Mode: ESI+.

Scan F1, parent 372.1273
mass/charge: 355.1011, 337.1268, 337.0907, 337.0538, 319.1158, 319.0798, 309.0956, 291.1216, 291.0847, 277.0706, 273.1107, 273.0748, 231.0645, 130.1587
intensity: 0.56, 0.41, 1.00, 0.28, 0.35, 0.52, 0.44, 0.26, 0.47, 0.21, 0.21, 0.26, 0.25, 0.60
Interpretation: Ion C16H22NO9+, likely [M+NH4]+ of C16H18O9; structure open. (p = 0.98). Observed at 2.6 min.
Assigned peaks: 231.0645 = C13H11O4+ | 273.0748 = C15H13O5+ | 291.0847 = C15H15O6+ | 309.0956 = C15H17O7+ | 319.0798 = C16H15O7+ | 337.0907 = C16H17O8+ | 355.1011 = C16H19O9+

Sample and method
Source given for the study: environmental samples
Instrument: Q Exactive
Study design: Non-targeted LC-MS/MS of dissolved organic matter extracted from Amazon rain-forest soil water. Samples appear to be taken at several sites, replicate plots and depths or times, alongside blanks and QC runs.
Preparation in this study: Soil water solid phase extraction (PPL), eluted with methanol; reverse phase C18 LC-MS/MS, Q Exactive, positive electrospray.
Sample: extract: solid phase extraction (PPL), methanol; material: soil dissolved organic matter; method: C18 reverse phase, positive mode, Q Exactive
Study: Soil DOM
Repository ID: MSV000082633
